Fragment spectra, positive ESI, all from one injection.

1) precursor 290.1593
85.029   1.00 = C4H5O2+
101.060   0.34 = C5H9O2+
111.044   0.83 = C6H7O2+
120.080   0.23 = C8H10N+
129.055   0.17
138.021   0.13
144.102   0.30 = C7H14NO2+
213.075   0.45 = C10H13O5+ loss of C3H11NO
231.083   0.10
290.159   0.53 = C13H24NO6+ precursor
Annotation: acylcarnitine; CAR 6:1;O2; C13H23NO6; [M+H]+. Only the carbons, unsaturation and extra oxygens of the chain are known. Retention time: 33 s.

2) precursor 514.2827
126.021   1.00 = C2H8NO3S+
208.062   0.15 = C7H14NO4S+
335.235   0.59 = C24H31O+
336.236   0.15
353.247   0.49 = C24H33O2+
354.249   0.15
371.259   0.30
460.251   0.23
478.259   0.19 = C26H40NO5S+ loss of 2 H2O
496.271   0.16 = C26H42NO6S+ loss of H2O
Annotation: Level 3: related to the [M+H-H2O]+ ion of taurohyocholic acid, CC(CCC(=O)NCCS(=O)(=O)O)C1CCC2C3C(O)C(O)C4CC(O)CCC4(C)C3CCC12C, with +O (+15.9949 Da). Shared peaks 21, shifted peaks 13. That gives C26H44NO7S+. Most simply an extra oxygen (hydroxylated or oxidized form), position undetermined. The scaffold is a hypothesis. Retention time: 252 s.

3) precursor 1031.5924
126.021   0.10 = C2H8NO3S+
337.252   0.06
355.263   0.06 = C24H35O2+
462.266   0.31
463.269   0.09
480.277   1.00
481.280   0.27
482.278   0.08 = C22H44NO8S+
498.288   0.16
499.292   0.06
Annotation: Composition C52H91N2O14S2+; not identified further. Likely class: Steroids and steroid derivatives. Confidence 1.00. Retention time: 242 s.
Candidates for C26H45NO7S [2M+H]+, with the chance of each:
  30% taurohyocholic acid, CC(CCC(=O)NCCS(=O)(=O)O)C1CCC2C3C(O)C(O)C4CC(O)CCC4(C)C3CCC12C
  70% not listed

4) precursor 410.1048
84.045   0.06 = C4H6NO+
88.022   0.12 = C3H6NS+
130.049   1.00 = C5H8NO3+
131.053   0.06
172.060   0.09 = C7H10NO4+
174.021   0.05 = C6H8NO3S+
191.048   0.17
Annotation: C14H24N3O7S2+; most likely C14H23N3O7S2 as [M+H]+. No structure assigned. Likely class: Carboxylic acids and derivatives. Confidence 0.96. Retention time: 130 s.
Candidates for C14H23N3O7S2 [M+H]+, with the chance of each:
  21% CSCSCC(NC(=O)CCC(NC(C)=O)C(=O)O)C(=O)NCC(=O)O (in silico)
  8% CSCSCC(NC(=O)C(CCC(=O)O)NC(C)=O)C(=O)NCC(=O)O
  71% not listed

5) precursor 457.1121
136.061   0.13
216.077   0.15
243.087   1.00
244.093   0.19
341.126   0.16 = C15H22N2O5P+
359.135   0.72 = C17H19N4O5+ loss of H3PO4
360.137   0.12
396.096   0.13 = C16H19N3O7P+ loss of CH3NO2
439.099   0.55 = C17H20N4O8P+ loss of H2O
457.111   0.25 = C17H22N4O9P+ precursor
Annotation: Level 3: C17H21N4O9P | [M+H]+ | flavin mononucleotide or isomer | Cc1cc2nc3c(=O)[nH]c(=O)nc-3n(CC(O)C(O)C(O)COP(=O)(O)O)c2cc1C. (Flavin nucleotides). Retention time: 150 s.

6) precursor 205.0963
115.053   0.17 = C9H7+ loss of C2H6N2O2
118.065   1.00 = C8H8N+ loss of C3H5NO2
130.064   0.20 = C9H8N+ indolylmethyl (quinolinium)
132.080   0.32 = C9H10N+ loss of C2H3NO2
142.064   0.25 = C10H8N+ loss of CH5NO2
143.072   0.52 = C10H9N+•
144.079   0.47 = C10H10N+ loss of CH3NO2
146.059   0.97 = C9H8NO+ loss of C2H5NO
159.091   0.15 = C10H11N2+ tryptophan immonium
170.059   0.18 = C11H8NO+ loss of H2O + NH3
Annotation: Putatively Tryptophan (C11H12N2O2, [M+H]+): NC(Cc1c[nH]c2ccccc12)C(=O)O. Class: Organoheterocyclic compounds / Indoles and derivatives. Retention time: 56 s.

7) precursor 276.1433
87.031   0.14
112.039   0.19 = C5H6NO2+
128.106   0.16 = C7H14NO+
161.068   0.22
164.106   0.10 = C10H14NO+
212.128   0.41 = C11H18NO3+ loss of CH2O2 + H2O
230.138   1.00 = C11H20NO4+ loss of CH2O2
231.140   0.15
258.133   0.32 = C12H20NO5+ loss of H2O
276.144   0.13 = C12H22NO6+ precursor
Annotation: Composition C12H22NO6+; not identified further. Likely class: Carboxylic acids and derivatives. Confidence 1.00. Retention time: 23 s.

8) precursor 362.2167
85.029   0.58 = C4H5O2+
95.085   0.63 = C7H11+
109.101   0.28 = C8H13+
137.096   0.73 = C9H13O+
139.075   0.31 = C8H11O2+
155.104   0.26
165.091   1.00 = C10H13O2+
183.100   0.27
239.125   0.83
362.216   0.99 = C17H32NO7+ precursor
Annotation: Lipid CAR 10:1;O3 (C17H31NO7, [M+H]+); chains and positions are not fixed. Confidence 0.95. Retention time: 153 s.

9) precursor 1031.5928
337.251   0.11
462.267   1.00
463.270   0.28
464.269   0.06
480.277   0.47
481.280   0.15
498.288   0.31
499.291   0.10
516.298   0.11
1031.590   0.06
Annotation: Composition C52H91N2O14S2+; not identified further. Likely class: Steroids and steroid derivatives. Confidence 1.00. Retention time: 265 s.

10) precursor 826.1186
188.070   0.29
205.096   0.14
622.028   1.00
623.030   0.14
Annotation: Unknown. Retention time: 58 s.

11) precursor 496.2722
126.021   1.00 = C2H8NO3S+
145.100   0.13 = C11H13+
147.115   0.15
159.115   0.16
177.127   0.15 = C12H17O+
208.063   0.23 = C7H14NO4S+
335.236   0.36 = C24H31O+
353.246   0.23 = C24H33O2+
460.250   0.19 = C26H38NO4S+ loss of 2 H2O
464.283   0.19
Annotation: Composition C26H42NO6S+; not identified further. Likely class: Steroids and steroid derivatives. Confidence 1.00. Retention time: 251 s.

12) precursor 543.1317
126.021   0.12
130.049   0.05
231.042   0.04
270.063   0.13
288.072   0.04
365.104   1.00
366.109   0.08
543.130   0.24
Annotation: Not annotated. Retention time: 16 s.

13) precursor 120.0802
77.038   0.04 = C6H5+ loss of C2H5N
81.035   0.07
91.054   0.42 = C7H7+ loss of CH3N
95.049   0.08
102.047   0.09
103.054   1.00 = C8H7+ loss of NH3
104.057   0.12
105.044   0.18
118.064   0.14
120.079   0.14 = C8H10N+ precursor
Annotation: Composition C8H10N+; not identified further. Confidence 1.00. Retention time: 30 s.

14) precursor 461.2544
86.098   0.17
104.053   0.11 = C4H10NS+
116.068   0.09
129.103   0.06
146.063   0.29 = C6H12NOS+
156.111   0.10
158.093   0.13
175.118   0.47 = C6H15N4O2+
271.176   0.29 = C12H23N4O3+
461.255   1.00 = C19H37N6O5S+ precursor
Annotation: C19H37N6O5S+; most likely C19H36N6O5S as [M+H]+. No structure assigned. Likely class: Polypeptides. Confidence 0.95. Retention time: 171 s.

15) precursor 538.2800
148.003   1.00
395.257   0.06
484.249   0.18
485.252   0.08
502.258   0.37
503.262   0.10
518.222   0.10
520.270   0.13 = C26H43NNaO6S+ loss of H2O
536.234   0.11
538.282   0.07 = C26H45NNaO7S+ precursor
Annotation: C26H45NNaO7S+; most likely C26H45NO7S as [M+Na]+. No structure assigned. Likely class: Steroids and steroid derivatives. Confidence 0.99. Retention time: 240 s.
Candidates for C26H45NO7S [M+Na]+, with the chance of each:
  30% taurohyocholic acid, CC(CCC(=O)NCCS(=O)(=O)O)C1CCC2C3C(O)C(O)C4CC(O)CCC4(C)C3CCC12C
  4% CC(CCC(=O)NCCS(=O)(=O)O)C1CCC2C3C(O)CC4CC(O)CCC4(C)C3C(O)CC12C
  4% CC(CCC(=O)NCCS(=O)(=O)O)C1CCC2C3CC(O)C4CC(O)CCC4(C)C3CC(O)C12C
  62% not listed

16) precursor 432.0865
130.050   0.12 = C5H8NO3+
194.042   0.12 = C7H9NNaO4+
261.033   0.28
267.040   0.12 = C9H12N2NaO4S+
327.041   0.07
345.054   0.10
357.054   0.08 = C12H18N2NaO5S2+ loss of C2H5NO2
375.065   0.26
390.078   0.07 = C14H20N3O6S2+ loss of H3NaO
432.087   1.00 = C14H23N3NaO7S2+ precursor
Annotation: C14H23N3NaO7S2+; most likely C14H23N3O7S2 as [M+Na]+. No structure assigned. Confidence 0.93. Retention time: 131 s.
Candidates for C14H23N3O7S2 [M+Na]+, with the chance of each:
  20% CCSSCC(NC(=O)CCC(NC(C)=O)C(=O)O)C(=O)NCC(=O)O (in silico)
  80% not listed

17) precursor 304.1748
85.029   0.51 = C4H5O2+
97.065   0.18 = C6H9O+
115.075   0.25 = C6H11O2+
125.059   1.00 = C7H9O2+
126.062   0.06
143.069   0.38 = C7H11O3+
144.102   0.18 = C7H14NO2+
227.090   0.20 = C11H15O5+ loss of C3H11NO
245.102   0.14 = C11H17O6+ loss of C3H9N
304.176   0.46 = C14H26NO6+ precursor
Annotation: Fragments are those of a acylcarnitine. Mass fits CAR 7:1;O2, C14H25NO6, as [M+H]+. Retention time: 67 s.

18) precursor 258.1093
86.097   0.20
98.984   0.21 = H4O4P+
104.106   0.55 = C5H14NO+
124.999   1.00 = C2H6O4P+
166.062   0.05 = C5H13NO3P+ loss of C3H8O3
184.072   0.62 = C5H15NO4P+ loss of C3H6O2
215.139   0.07
Annotation: Glycero-3-phosphocholine, C8H20NO6P, [M+H]+, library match (level 2). SMILES C[N+](C)(C)CCOP(=O)([O-])OCC(O)CO Ambiguous: LPE O-3:0 (CCCOCC(O)COP(=O)(O)OCCN) fits too. (Lipids and lipid-like molecules > Glycerophospholipids). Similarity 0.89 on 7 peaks. Retention time: 17 s.

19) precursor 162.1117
58.068   0.06
60.082   0.09
61.029   0.04
84.045   0.16
84.083   0.04
85.028   0.51 = C4H5O2+ loss of C3H11NO
102.091   0.79 = C5H12NO+ loss of C2H4O2
103.038   0.76 = C4H7O3+ loss of C3H9N
103.096   0.04
162.111   1.00 = C7H16NO3+ precursor
Annotation: Composition C7H16NO3+; not identified further. Confidence 1.00. Retention time: 15 s.

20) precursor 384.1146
136.061   0.13
162.076   0.22
188.056   0.13
192.051   0.16 = C7H6N5O2+
206.066   0.10
234.061   0.15
252.072   1.00 = C9H10N5O4+
253.074   0.11
Annotation: Putatively S-N6-succinyladenosine (C14H17N5O8, [M+H]+): O=C(O)CC(Nc1ncnc2c1ncn2C1OC(CO)C(O)C1O)C(=O)O. (Nucleosides, nucleotides, and analogues > Purine nucleosides). Retention time: 39 s.

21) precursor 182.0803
91.054   1.00 = C7H7+ loss of C2H5NO3
92.057   0.08
95.049   0.39 = C6H7O+ loss of C3H5NO2
107.049   0.27 = C7H7O+ loss of C2H5NO2
118.064   0.06 = C8H8N+ loss of CH2O2 + H2O
119.048   0.66 = C8H7O+ loss of CH5NO2
123.043   0.48 = C7H7O2+ loss of C2H5NO
136.074   0.70
137.079   0.08
147.043   0.06 = C9H7O2+ loss of H2O + NH3
Annotation: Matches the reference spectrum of Tyrosine. Formula C9H11NO3, ion [M+H]+, structure NC(Cc1ccc(O)cc1)C(=O)O. The spectrum does not separate it from 3-Hydroxyphenylalanine (NC(Cc1cccc(O)c1)C(=O)O). (Organic acids and derivatives > Carboxylic acids and derivatives). Retention time: 21 s.

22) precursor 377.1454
130.064   0.05
172.087   0.17 = C10H10N3+
198.066   0.05 = C11H8N3O+
200.082   0.05 = C11H10N3O+
216.076   0.11
243.087   1.00
244.090   0.13
359.134   0.04 = C17H19N4O5+ loss of H2O
377.145   0.28 = C17H21N4O6+ precursor
Annotation: Level 3: C17H20N4O6 | [M+H]+ | Riboflavin or isomer | Cc1cc2nc3c(=O)[nH]c(=O)nc-3n(CC(O)C(O)C(O)CO)c2cc1C. Belongs to Organoheterocyclic compounds > Pteridines and derivatives. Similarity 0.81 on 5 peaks. Retention time: 168 s.

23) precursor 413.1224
84.044   0.06 = C4H6NO+
97.033   0.06
130.049   0.07 = C5H8NO3+
136.061   1.00
137.064   0.11
162.017   0.13
166.088   0.10
172.042   0.07 = C7H10NO2S+
208.058   0.08
250.091   0.27
Annotation: C15H21N6O6S+; most likely C15H20N6O6S as [M+H]+. No structure assigned. Likely class: 5'-deoxyribonucleosides. Confidence 0.94. Retention time: 29 s.
Candidates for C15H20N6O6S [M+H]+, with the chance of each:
  22% CC(=O)NC(CSCC1OC(n2cnc3c(N)ncnc32)C(O)C1O)C(=O)O (in silico)
  78% not listed

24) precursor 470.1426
120.043   0.10 = C5H4N4+•
136.056   0.07
176.055   0.28
295.093   1.00
296.096   0.19
313.095   0.06
323.089   0.06
341.097   0.08 = C15H13N6O4+
Annotation: C20H20N7O7+; most likely C20H19N7O7 as [M+H]+. No structure assigned. Likely class: Carboxylic acids and derivatives. Confidence 0.95. Retention time: 113 s.
Candidates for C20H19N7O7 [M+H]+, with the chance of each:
  45% N=c1nc(O)c2nc(CN(C=O)c3ccc(C(=O)NC(CCC(=O)O)C(=O)O)cc3)cnc2[nH]1
  55% not listed

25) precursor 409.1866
144.080   0.05 = C10H10N+
146.059   0.28 = C9H8NO+
147.064   0.04
159.091   0.06 = C10H11N2+
188.070   1.00 = C11H10NO2+
189.072   0.09
205.098   0.20
Annotation: Composition C22H25N4O4+; not identified further. Likely class: Indoles and derivatives. Confidence 0.99. Retention time: 58 s.
Candidates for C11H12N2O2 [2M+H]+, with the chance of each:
  30% Tryptophan, NC(Cc1c[nH]c2ccccc12)C(=O)O
  70% not listed

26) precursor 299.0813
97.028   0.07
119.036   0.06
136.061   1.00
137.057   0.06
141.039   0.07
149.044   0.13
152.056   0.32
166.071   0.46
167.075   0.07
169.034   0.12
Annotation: No confident match or formula. Retention time: 27 s.

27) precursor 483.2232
126.020   0.05
151.074   1.00 = C9H11O2+
152.075   0.15
175.071   0.12
177.089   0.05 = C11H13O2+
191.105   0.27 = C12H15O2+
217.088   0.09
247.094   0.05 = C14H15O4+
289.180   0.15 = C18H25O3+
290.181   0.05
Annotation: C24H35O10+; most likely C24H34O10 as [M+H]+. No structure assigned. Confidence 0.90. Retention time: 274 s.

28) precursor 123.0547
78.034   0.32 = C5H4N+ loss of CH3NO
80.050   1.00 = C5H6N+ loss of HNCO
81.053   0.06
96.045   0.29 = C5H6NO+ loss of HCN
111.031   0.08
123.055   0.79 = C6H7N2O+ precursor
Annotation: [M+H]+ of C6H6N2O: Nicotinamide, NC(=O)c1cccnc1. Likely class: Pyridines and derivatives. Confidence 0.91. Retention time: 19 s.
Candidates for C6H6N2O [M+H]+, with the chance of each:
  91% Nicotinamide, NC(=O)c1cccnc1
  9% not listed

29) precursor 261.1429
84.044   1.00 = C4H6NO+
86.097   0.61 = C5H12N+
114.054   0.10 = C5H8NO2+
130.048   0.23
132.102   0.30 = C6H14NO2+
142.049   0.40 = C6H8NO3+
169.085   0.16
170.115   0.12
198.111   0.28 = C10H16NO3+ loss of CH5NO2
244.119   0.11
Annotation: C11H20N2O5, seen as [M+H]+. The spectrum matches gamma-Glutamylleucine, CC(C)CC(NC(=O)CCC(N)C(=O)O)C(=O)O (MSI level 2). Stereochemistry is not determined. Belongs to Organic acids and derivatives / Carboxylic acids and derivatives. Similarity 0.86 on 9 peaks. Retention time: 70 s.

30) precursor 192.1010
106.065   0.10 = C7H8N+ loss of C4H6O2
107.074   0.06
108.080   0.26 = C7H10N+ loss of C4H4O2
122.060   0.14 = C7H8NO+ loss of C4H6O
134.059   0.39 = C8H8NO+ loss of C3H6O
149.083   0.05
150.091   0.60 = C9H12NO+ loss of C2H2O
164.071   0.08 = C9H10NO2+ loss of C2H4
181.073   0.28
192.102   1.00 = C11H14NO2+ precursor
Annotation: Composition C11H14NO2+; not identified further. Likely class: Pyridines and derivatives. Confidence 1.00. Retention time: 152 s.

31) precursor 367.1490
130.065   0.32 = C9H8N+
132.080   0.17 = C9H10N+
144.080   0.42 = C10H10N+
146.059   0.85 = C9H8NO+
156.080   0.29 = C11H10N+
183.090   0.17 = C12H11N2+
188.070   1.00 = C11H10NO2+
218.066   0.19 = C8H12NO6+
229.097   0.29 = C13H13N2O2+
332.112   0.24 = C17H18NO6+ loss of H2O + NH3
Annotation: C17H22N2O7, [M+H]+: 1-beta-D-Glucopyranosyl-L-tryptophan or an isomer (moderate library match). C1(O)C(O)C(CO)OC(n2cc(CC(N)C(=O)O)c3ccccc32)C1O. Compound class: Nucleosides, nucleotides, and analogues / Nucleoside and nucleotide analogues. Retention time: 52 s.

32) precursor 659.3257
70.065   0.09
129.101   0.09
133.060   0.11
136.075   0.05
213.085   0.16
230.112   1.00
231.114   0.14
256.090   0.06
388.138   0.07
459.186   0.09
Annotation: No annotation. Retention time: 176 s.

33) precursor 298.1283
120.081   0.48 = C8H10N+
130.065   0.24 = C9H8N+
131.056   0.19
132.080   0.43 = C9H10N+
136.061   0.41 = C4H10NO4+
144.080   0.28 = C10H10N+
156.080   0.27 = C11H10N+
216.101   0.33 = C13H14NO2+ loss of CH6O4
234.112   1.00 = C13H16NO3+ loss of CH2O2 + H2O
262.106   0.39 = C14H16NO4+ loss of 2 H2O
Annotation: C14H20NO6+; most likely C14H19NO6 as [M+H]+. No structure assigned. Confidence 0.87. Retention time: 35 s.
Candidates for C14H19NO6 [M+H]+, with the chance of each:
  38% O=C(O)C(Cc1ccccc1)NCC1(O)OCC(O)C1O
  3% O=CC(O)C(O)C(O)CNC(Cc1ccccc1)C(=O)O (in silico)
  59% not listed

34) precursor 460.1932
166.071   0.05 = C5H12NO5+
180.088   0.31 = C7H10N5O+
194.104   0.27 = C8H12N5O+
195.100   0.04 = C11H15O3+
313.139   1.00
314.141   0.14
Annotation: [M+H]+ of C20H25N7O6: 5-methyltetrahydrofolic acid, CN1c2c(nc(N)[nH]c2=O)NCC1CNc1ccc(C(=O)NC(CCC(=O)O)C(=O)O)cc1. Likely class: Pteridines and derivatives. Confidence 0.96. Retention time: 47 s.
Candidates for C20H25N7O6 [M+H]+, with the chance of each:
  96% 5-methyltetrahydrofolic acid, CN1c2c(nc(N)[nH]c2=O)NCC1CNc1ccc(C(=O)NC(CCC(=O)O)C(=O)O)cc1
  4% not listed

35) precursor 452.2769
95.085   0.06 = C7H11+
155.009   0.04 = C3H8O5P+
280.262   0.18 = C18H34NO+
311.257   1.00 = C19H35O3+
312.261   0.24
Annotation: Lipid: LPE 16:1 (C21H42NO7P, [M+H]+). Retention time: 363 s.

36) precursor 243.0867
130.064   0.13 = C9H8N+
145.074   0.22
170.071   0.28 = C10H8N3+ loss of C2H3NO2
172.086   1.00 = C10H10N3+ loss of C2HNO2
173.088   0.11
198.065   0.82 = C11H8N3O+ loss of CH3NO
199.068   0.06
200.081   0.12 = C11H10N3O+ loss of HNCO
216.076   0.55 = C11H10N3O2+ loss of HCN
243.087   0.36 = C12H11N4O2+ precursor
Annotation: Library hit: lumichrome; C12H10N4O2; [M+H]+; Cc1cc2nc3[nH]c(=O)[nH]c(=O)c3nc2cc1C. Belongs to Organoheterocyclic compounds / Pteridines and derivatives. Retention time: 210 s.

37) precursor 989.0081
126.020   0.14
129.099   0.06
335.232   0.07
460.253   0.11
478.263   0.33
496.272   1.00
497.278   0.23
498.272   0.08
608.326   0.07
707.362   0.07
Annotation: Unassigned. Retention time: 251 s.

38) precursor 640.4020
129.102   1.00 = C6H13N2O+
169.132   0.52 = C9H17N2O+
186.123   0.74 = C8H16N3O2+
197.129   0.55 = C10H17N2O2+
281.161   0.15
299.169   0.16
342.237   0.59
396.222   0.17 = C18H30N5O5+
495.291   0.11
640.405   0.49 = C30H54N7O8+ precursor
Annotation: C30H54N7O8+; most likely C30H53N7O8 as [M+H]+. No structure assigned. Likely class: Polypeptides. Confidence 0.91. Retention time: 209 s.

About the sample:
Sample origin: Mus musculus
Instrument: impact
Method: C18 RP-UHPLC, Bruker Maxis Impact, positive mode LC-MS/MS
